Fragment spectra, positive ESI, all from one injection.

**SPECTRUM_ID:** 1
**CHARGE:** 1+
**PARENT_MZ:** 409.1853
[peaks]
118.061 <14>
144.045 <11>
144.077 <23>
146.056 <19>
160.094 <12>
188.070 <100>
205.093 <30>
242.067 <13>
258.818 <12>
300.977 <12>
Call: Likely formula C22H24N4O4 ([M+H]+, ion C22H25N4O4+). (p = 0.91). Retention time: 1.6 min.
Peak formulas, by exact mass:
- 242.067 = C13H10N2O3+•
- 205.093 = C6H13N4O4+
- 188.070 = C11H10NO2+
- 146.056 = C4H8N3O3+
- 118.061 = C3H8N3O2+

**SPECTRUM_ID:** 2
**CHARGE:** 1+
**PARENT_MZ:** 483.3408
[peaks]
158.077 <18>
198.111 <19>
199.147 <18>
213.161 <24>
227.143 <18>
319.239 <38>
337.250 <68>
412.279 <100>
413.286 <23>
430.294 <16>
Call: Level 3: C26H43NO6 | [M+NH4]+ | glycocholic acid or isomer | CC(CCC(=O)NCC(=O)O)C1CCC2C3C(O)CC4CC(O)CCC4(C)C3CC(O)C12C. Retention time: 5.2 min.
Peak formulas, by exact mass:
- 430.294 = C26H40NO4+ (loss of 2 H2O + NH3)
- 413.286 = C23H41O6+ (loss of C3H6N2)
- 412.279 = C23H40O6+•
- 337.250 = C24H33O+ (loss of C2H14N2O5)
- 227.143 = C16H19O+
- 199.147 = C15H19+
- 198.111 = C10H16NO3+

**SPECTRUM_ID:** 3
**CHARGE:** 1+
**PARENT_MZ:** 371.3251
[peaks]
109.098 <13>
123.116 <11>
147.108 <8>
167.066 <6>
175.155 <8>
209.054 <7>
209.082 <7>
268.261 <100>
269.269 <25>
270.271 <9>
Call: Ion formula C21H43N2O3+; adduct and structure open. (p = 0.94). Retention time: 6.1 min.
Peak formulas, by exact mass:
- 268.261 = C17H34NO+ (loss of C4H9NO2)
- 123.116 = C9H15+

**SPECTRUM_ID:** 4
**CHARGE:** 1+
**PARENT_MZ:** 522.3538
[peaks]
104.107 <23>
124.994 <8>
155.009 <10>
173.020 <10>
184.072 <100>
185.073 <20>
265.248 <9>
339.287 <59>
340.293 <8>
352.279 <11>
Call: Ion formula C26H53NO7P+; adduct and structure open. Likely class: Glycerophospholipids. (p = 0.99). Retention time: 6.7 min.
Peak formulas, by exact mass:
- 339.287 = C21H39O3+ (loss of C5H14NO4P)
- 173.020 = C3H10O6P+
- 155.009 = C3H8O5P+
- 104.107 = C5H14NO+

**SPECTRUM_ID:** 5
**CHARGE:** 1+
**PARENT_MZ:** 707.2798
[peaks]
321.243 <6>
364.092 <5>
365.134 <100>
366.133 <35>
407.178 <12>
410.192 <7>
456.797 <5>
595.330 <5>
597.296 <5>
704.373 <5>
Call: Likely formula C20H22O5 ([2M+Na]+, ion C40H44NaO10+). Another ion of the same compound would help confirm this. (p = 0.90). Retention time: 6.8 min.
Peak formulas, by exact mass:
- 321.243 = C20H33O3+

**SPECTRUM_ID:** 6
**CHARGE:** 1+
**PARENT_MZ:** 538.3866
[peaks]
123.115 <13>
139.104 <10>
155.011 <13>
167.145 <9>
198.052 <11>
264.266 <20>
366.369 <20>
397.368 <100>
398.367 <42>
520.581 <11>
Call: lysophosphatidylethanolamine; LPE 22:0; C27H56NO7P; [M+H]+. Retention time: 8.6 min.
Peak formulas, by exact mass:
- 397.368 = C25H49O3+ (loss of C2H8NO4P)
- 366.369 = C24H48NO+ (loss of C3H9O6P)
- 264.266 = C18H34N+
- 198.052 = C5H13NO5P+
- 155.011 = C3H8O5P+

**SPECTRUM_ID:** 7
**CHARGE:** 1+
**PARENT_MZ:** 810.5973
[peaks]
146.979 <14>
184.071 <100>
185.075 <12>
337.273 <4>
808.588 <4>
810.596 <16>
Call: Ion formula C46H85NO8P+; adduct and structure open. Likely class: Glycerophospholipids. (p = 1.00). Retention time: 9.2 min.
Peak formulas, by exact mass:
- 810.596 = C46H85NO8P+ (precursor)
- 337.273 = C21H37O3+

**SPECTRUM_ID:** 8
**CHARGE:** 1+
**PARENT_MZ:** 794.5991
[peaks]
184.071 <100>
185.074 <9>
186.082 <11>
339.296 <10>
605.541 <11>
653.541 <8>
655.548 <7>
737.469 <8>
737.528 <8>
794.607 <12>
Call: Lipid: PC O-38:5 (C46H84NO7P, [M+H]+). Only the total of carbons and double bonds is known. Retention time: 9.2 min.

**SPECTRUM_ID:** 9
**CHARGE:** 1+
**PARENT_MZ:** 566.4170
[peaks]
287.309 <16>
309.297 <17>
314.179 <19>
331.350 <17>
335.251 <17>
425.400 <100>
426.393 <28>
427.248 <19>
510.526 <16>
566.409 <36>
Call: [M+H]+ of LPE 24:0, C29H60NO7P (rule-based lipid annotation). The spectrum gives chain length, not branching or attachment site. Retention time: 9.5 min.
Peak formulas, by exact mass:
- 426.393 = C26H52NO3+ (loss of C3H9O4P)
- 425.400 = C27H53O3+ (loss of C2H8NO4P)

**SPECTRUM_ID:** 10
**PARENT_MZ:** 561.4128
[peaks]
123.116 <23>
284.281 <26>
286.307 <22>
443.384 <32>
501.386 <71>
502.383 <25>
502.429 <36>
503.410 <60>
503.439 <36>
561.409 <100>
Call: Unassigned. Retention time: 10.2 min.

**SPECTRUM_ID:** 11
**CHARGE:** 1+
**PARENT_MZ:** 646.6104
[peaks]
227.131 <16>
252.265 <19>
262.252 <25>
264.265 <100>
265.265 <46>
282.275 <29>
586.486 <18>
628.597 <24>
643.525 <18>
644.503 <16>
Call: ceramide; Cer 18:1;O2/24:2; C42H79NO3; [M+H]+. Retention time: 11.0 min.
Peak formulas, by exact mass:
- 628.597 = C42H78NO2+ (loss of H2O)
- 262.252 = C18H32N+

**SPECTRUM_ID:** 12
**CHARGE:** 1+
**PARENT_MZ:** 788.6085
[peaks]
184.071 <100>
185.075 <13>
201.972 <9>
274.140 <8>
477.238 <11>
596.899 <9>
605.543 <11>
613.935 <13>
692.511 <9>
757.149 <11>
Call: [M+H]+ of PC 36:1, C44H86NO8P (rule-based lipid annotation). Retention time: 13.4 min.
Peak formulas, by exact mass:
- 274.140 = C9H25NO6P+

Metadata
Source given for the study: Homo sapiens
MS platform: maXis
Dose: pH 5.5
Study: WinCF pH Experiment Dec 2015
MassIVE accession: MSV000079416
